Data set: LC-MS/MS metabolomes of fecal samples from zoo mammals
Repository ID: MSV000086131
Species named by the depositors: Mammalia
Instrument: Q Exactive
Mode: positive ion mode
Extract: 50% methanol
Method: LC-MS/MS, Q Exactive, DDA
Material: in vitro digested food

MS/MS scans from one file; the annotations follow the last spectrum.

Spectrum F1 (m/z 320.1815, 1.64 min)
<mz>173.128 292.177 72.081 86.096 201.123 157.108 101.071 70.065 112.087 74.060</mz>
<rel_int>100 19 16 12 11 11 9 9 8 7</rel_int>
<ion>"C8H17N2O2+" "" "C4H10N+" "C5H12N+" "C9H17N2O3+" "" "C4H9N2O+" "C4H8N+" "C5H10N3+" "C3H8NO+"</ion>
Spectrum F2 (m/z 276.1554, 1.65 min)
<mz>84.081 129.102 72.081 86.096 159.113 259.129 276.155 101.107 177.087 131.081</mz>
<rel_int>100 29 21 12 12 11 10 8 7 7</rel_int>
<ion>"C5H10N+" "C6H13N2O+" "C4H10N+" "C5H12N+" "C7H15N2O2+" "C11H19N2O5+ loss of NH3" "C11H22N3O5+ (precursor)" "C5H13N2+" "C6H13N2O4+ loss of C5H9NO" "C5H11N2O2+"</ion>
Spectrum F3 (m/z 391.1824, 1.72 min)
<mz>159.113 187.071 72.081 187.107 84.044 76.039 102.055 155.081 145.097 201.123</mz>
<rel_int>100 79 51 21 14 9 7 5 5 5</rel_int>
<ion>"C7H15N2O2+" "C7H11N2O4+" "C4H10N+" "C8H15N2O3+" "C4H6NO+" "C2H6NO2+" "C4H8NO2+" "C7H11N2O2+" "C6H13N2O2+" "C9H17N2O3+"</ion>
Spectrum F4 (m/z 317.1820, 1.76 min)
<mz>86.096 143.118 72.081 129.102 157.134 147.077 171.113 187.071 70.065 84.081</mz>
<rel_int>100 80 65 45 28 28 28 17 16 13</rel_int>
<ion>"C5H12N+" "C7H15N2O+" "C4H10N+" "C6H13N2O+" "C8H17N2O+" "C5H11N2O3+" "C8H15N2O2+" "C7H11N2O4+" "C4H8N+" "C5H10N+"</ion>
Spectrum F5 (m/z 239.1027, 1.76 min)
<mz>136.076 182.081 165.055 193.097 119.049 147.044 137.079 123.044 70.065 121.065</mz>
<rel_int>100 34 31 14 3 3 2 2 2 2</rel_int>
<ion>"C8H10NO+ tyrosine immonium" "C9H12NO3+ loss of C2H3NO" "C9H9O3+ (*C(Cc1ccc(O)cc1)C(=O)O)" "C10H13N2O2+ loss of CH2O2" "C8H7O+" "C9H7O2+ loss of C2H8N2O2" "" "C7H7O2+" "" ""</ion>
Spectrum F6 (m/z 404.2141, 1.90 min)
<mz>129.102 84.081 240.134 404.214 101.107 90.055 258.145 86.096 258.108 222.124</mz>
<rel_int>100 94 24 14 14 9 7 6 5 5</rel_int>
<ion>"C6H13N2O+" "C5H10N+" "C11H18N3O3+" "C16H30N5O7+ (precursor)" "C5H13N2+" "C3H8NO2+" "C11H20N3O4+" "C5H12N+" "C10H16N3O5+" "C11H16N3O2+"</ion>
Spectrum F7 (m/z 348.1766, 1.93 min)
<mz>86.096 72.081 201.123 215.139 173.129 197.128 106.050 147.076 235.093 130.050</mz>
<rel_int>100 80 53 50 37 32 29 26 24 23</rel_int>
<ion>"C5H12N+" "C4H10N+" "C9H17N2O3+" "C10H19N2O3+" "C8H17N2O2+" "C10H17N2O2+" "C3H8NO3+" "C5H11N2O3+" "C8H15N2O6+" "C5H8NO3+"</ion>
Spectrum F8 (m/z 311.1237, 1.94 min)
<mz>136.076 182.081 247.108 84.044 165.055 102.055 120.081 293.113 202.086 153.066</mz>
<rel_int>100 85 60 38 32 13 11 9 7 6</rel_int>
<ion>"C8H10NO+ tyrosine immonium" "C9H12NO3+" "C13H15N2O3+ loss of CH2O2 + H2O" "C4H6NO+" "C9H9O3+ (*C(Cc1ccc(O)cc1)C(=O)O)" "C4H8NO2+ (*C(N)CCC(=O)O)" "" "C14H17N2O5+ loss of H2O" "C12H12NO2+" "C7H9N2O2+"</ion>
Spectrum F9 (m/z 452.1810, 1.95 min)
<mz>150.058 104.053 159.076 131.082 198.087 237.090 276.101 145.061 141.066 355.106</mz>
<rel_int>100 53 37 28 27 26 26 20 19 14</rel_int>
<ion>"C5H12NO2S+" "C4H10NS+" "C6H11N2O3+" "C5H11N2O2+" "C8H12N3O3+" "" "C10H18N3O4S+" "C5H9N2O3+" "C6H9N2O2+" "C14H19N4O5S+ loss of C2H11NO3"</ion>
Spectrum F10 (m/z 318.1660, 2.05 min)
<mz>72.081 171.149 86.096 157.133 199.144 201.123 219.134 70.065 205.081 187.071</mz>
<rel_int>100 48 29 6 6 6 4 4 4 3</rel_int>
<ion>"C4H10N+" "C9H19N2O+" "C5H12N+" "C8H17N2O+" "C10H19N2O2+" "C9H17N2O3+" "C9H19N2O4+ loss of C4H5NO2" "" "" ""</ion>
Spectrum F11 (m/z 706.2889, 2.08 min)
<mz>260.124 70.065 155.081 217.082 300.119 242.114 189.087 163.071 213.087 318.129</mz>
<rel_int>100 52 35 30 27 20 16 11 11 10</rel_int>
<ion>"C10H18N3O5+" "C4H8N+" "C7H11N2O2+" "C8H13N2O5+" "C12H18N3O6+" "C10H16N3O4+" "C7H13N2O4+" "C5H11N2O4+" "C9H13N2O4+" "C12H20N3O7+"</ion>
Spectrum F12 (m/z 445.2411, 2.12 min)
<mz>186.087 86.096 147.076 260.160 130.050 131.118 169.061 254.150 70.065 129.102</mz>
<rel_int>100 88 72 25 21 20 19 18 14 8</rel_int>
<ion>"C7H12N3O3+" "C5H12N+" "C5H11N2O3+" "C11H22N3O4+" "C5H8NO3+" "C6H15N2O+" "C7H9N2O3+" "C12H20N3O3+" "C4H8N+" "C6H13N2O+"</ion>
Spectrum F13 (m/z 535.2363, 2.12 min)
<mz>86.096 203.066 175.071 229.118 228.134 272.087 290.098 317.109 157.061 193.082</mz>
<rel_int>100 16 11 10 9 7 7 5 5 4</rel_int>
<ion>"C5H12N+" "C7H11N2O5+" "C6H11N2O4+" "C10H17N2O4+" "C10H18N3O3+" "C10H14N3O6+" "C10H16N3O7+" "" "C6H9N2O3+" "C6H13N2O5+"</ion>
Spectrum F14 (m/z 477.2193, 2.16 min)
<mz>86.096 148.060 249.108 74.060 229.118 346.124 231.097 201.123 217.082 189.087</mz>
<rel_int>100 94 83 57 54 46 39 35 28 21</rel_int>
<ion>"C5H12N+" "C5H10NO4+" "C9H17N2O6+" "C3H8NO+" "C10H17N2O4+" "C13H20N3O8+" "C9H15N2O5+" "C9H17N2O3+" "C8H13N2O5+" "C7H13N2O4+"</ion>
Spectrum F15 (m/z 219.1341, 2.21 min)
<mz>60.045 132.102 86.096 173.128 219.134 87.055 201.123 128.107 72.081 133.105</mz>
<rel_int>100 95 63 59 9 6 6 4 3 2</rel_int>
<ion>"C2H6NO+" "C6H14NO2+ loss of C3H5NO2" "C5H12N+" "C8H17N2O2+ loss of CH2O2" "C9H19N2O4+ (precursor)" "C3H7N2O+" "C9H17N2O3+ loss of H2O" "C7H14NO+ loss of C2H5NO3" "C4H10N+" ""</ion>
Spectrum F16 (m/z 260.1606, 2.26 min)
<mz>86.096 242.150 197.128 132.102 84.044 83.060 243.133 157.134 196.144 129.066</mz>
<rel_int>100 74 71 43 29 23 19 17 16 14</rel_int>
<ion>"C5H12N+" "C11H20N3O3+ loss of H2O" "C10H17N2O2+ loss of CH5NO2" "C6H14NO2+" "C4H6NO+" "C4H7N2+" "C11H19N2O4+ loss of NH3" "C8H17N2O+" "C10H18N3O+ loss of CH2O2 + H2O" "C5H9N2O2+"</ion>
Spectrum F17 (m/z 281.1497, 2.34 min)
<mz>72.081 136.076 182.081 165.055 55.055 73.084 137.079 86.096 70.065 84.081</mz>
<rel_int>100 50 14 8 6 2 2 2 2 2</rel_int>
<ion>"C4H10N+ valine immonium" "C8H10NO+ tyrosine immonium" "C9H12NO3+ (*NC(Cc1ccc(O)cc1)C(=O)O)" "C9H9O3+ (*C(Cc1ccc(O)cc1)C(=O)O)" "C4H7+" "" "" "" "" ""</ion>
Spectrum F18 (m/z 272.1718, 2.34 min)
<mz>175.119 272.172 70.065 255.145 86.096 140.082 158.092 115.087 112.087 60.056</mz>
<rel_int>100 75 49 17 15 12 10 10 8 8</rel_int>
<ion>"C6H15N4O2+ loss of C5H7NO" "C11H22N5O3+ (precursor)" "C4H8N+" "C11H19N4O3+ loss of NH3" "" "C6H10N3O+" "C6H12N3O2+" "C5H11N2O+" "C5H10N3+" ""</ion>
Spectrum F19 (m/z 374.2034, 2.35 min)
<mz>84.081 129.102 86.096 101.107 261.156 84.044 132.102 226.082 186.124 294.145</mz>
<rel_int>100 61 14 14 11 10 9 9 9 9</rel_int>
<ion>"C5H10N+" "C6H13N2O+" "C5H12N+" "C5H13N2+" "C10H21N4O4+" "C4H6NO+" "C6H14NO2+" "C9H12N3O4+" "C8H16N3O2+" "C14H20N3O4+ loss of CH8N2O2"</ion>
Spectrum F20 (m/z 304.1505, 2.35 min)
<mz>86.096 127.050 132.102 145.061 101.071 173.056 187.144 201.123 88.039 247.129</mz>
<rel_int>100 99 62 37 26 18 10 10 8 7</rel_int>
<ion>"C5H12N+" "C5H7N2O2+" "C6H14NO2+" "C5H9N2O3+" "C4H9N2O+" "C6H9N2O4+" "C9H19N2O2+" "C9H17N2O3+" "C3H6NO2+" "C10H19N2O5+ loss of C2H3NO"</ion>

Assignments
F1 (320.1815): Likely formula C13H25N3O6 ([M+H]+, ion C13H26N3O6+). Estimated probability 0.94.
Ranked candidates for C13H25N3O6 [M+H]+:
  Thr-Val-Thr, CC(C)C(NC(=O)C(N)C(C)O)C(=O)NC(C(=O)O)C(C)O 0.46
  none of these 0.54
F2 (276.1554): The ion is C11H22N3O5+. Estimated probability 1.00.
F3 (391.1824): Likely formula C15H26N4O8 ([M+H]+, ion C15H27N4O8+). Likely class: Polypeptides.
Ranked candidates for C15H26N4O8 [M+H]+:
  CC(C)C(NC(=O)C(N)CO)C(=O)NC(CCC(=O)O)C(=O)NCC(=O)O (in silico) 0.18
  AS-I toxin, CC(C)C(NC(=O)C(N)CO)C(=O)NCC(=O)NC(CCC(=O)O)C(=O)O 0.03
  none of these 0.79
F4 (317.1820): Likely formula C13H24N4O5 ([M+H]+, ion C13H25N4O5+).
F5 (239.1027): [M+H]+, C11H14N2O4, NCC(O)=NC(Cc1ccc(O)cc1)C(=O)O, Gly-Tyr [level 2]. (Carboxylic acids and derivatives)
F6 (404.2141): Likely formula C16H29N5O7 ([M+H]+, ion C16H30N5O7+). Likely class: Polypeptides.
Ranked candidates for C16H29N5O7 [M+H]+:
  CC(NC(=O)CNC(=O)C(CCC(=O)O)NC(=O)C(N)CCCCN)C(=O)O (in silico) 0.20
  none of these 0.80
F7 (348.1766): Likely formula C14H25N3O7 ([M+H]+, ion C14H26N3O7+). Likely class: Polypeptides.
F8 (311.1237): Level 2: alpha-Glutamyl-Tyrosine | C14H18N2O6 | [M+H]+ | c1cc(O)ccc1CC(N=C(O)C(N)CCC(=O)O)C(=O)O
F9 (452.1810): Likely formula C16H29N5O8S ([M+H]+, ion C16H30N5O8S+). Likely class: Polypeptides.
F10 (318.1660): Likely formula C13H23N3O6 ([M+H]+, ion C13H24N3O6+). Estimated probability 0.95.
Ranked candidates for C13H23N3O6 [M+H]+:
  Ala-Val-Glu, CC(N)C(=O)NC(C(=O)NC(CCC(=O)O)C(=O)O)C(C)C 0.09
  Val-Ala-Glu, CC(NC(=O)C(N)C(C)C)C(=O)NC(CCC(=O)O)C(=O)O 0.07
  Gly-Ile-Glu, CCC(C)C(NC(=O)CN)C(=O)NC(CCC(=O)O)C(=O)O 0.03
  none of these 0.81
F11 (706.2889): Likely formula C27H43N7O15 ([M+H]+, ion C27H44N7O15+). Likely class: Polypeptides. Estimated probability 0.97.
F12 (445.2411): Likely formula C18H32N6O7 ([M+H]+, ion C18H33N6O7+). Estimated probability 0.98.
F13 (535.2363): Likely formula C20H34N6O11 ([M+H]+, ion C20H35N6O11+). Likely class: Polypeptides.
F14 (477.2193): Likely formula C19H32N4O10 ([M+H]+, ion C19H33N4O10+). Likely class: Polypeptides.
Ranked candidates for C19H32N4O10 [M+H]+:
  CC(C)CC(N)C(=O)NC(CC(=O)O)C(=O)NC(C(=O)NC(CCC(=O)O)C(=O)O)C(C)O (in silico) 0.15
  none of these 0.85
F15 (219.1341): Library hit: Serylleucine; C9H18N2O4; [M+H]+; O=C(O)C(CC(C)C)NC(=O)C(N)CO. A positional isomer or stereoisomer could give the same spectrum.
F16 (260.1606): Likely formula C11H21N3O4 ([M+H]+, ion C11H22N3O4+). Likely class: Carboxylic acids and derivatives. Estimated probability 0.98.
Ranked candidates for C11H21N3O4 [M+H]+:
  Gln-Ile, CCC(C)C(NC(=O)C(N)CCC(N)=O)C(=O)O 0.10
  Gln-Leu, CC(C)CC(NC(=O)C(N)CCC(N)=O)C(=O)O 0.06
  none of these 0.84
F17 (281.1497): [M+H]+, C14H20N2O4, CC(C)C(N)C(=O)NC(Cc1ccc(O)cc1)C(=O)O, Val-Tyr [level 2]
F18 (272.1718): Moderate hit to Prolylarginine, C(=N)(N)NCCCC(NC(=O)C1CCCN1)C(=O)O; C11H21N5O3 as [M+H]+. The formula is firmer than the structure.
F19 (374.2034): Likely formula C15H27N5O6 ([M+H]+, ion C15H28N5O6+). Estimated probability 0.97.
F20 (304.1505): Likely formula C12H21N3O6 ([M+H]+, ion C12H22N3O6+).
Ranked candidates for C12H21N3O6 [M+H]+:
  Gly-Asp-Leu, CC(C)CC(NC(=O)C(CC(=O)O)NC(=O)CN)C(=O)O 0.11
  Gly-Asp-Ile, CCC(C)C(NC(=O)C(CC(=O)O)NC(=O)CN)C(=O)O 0.11
  none of these 0.78
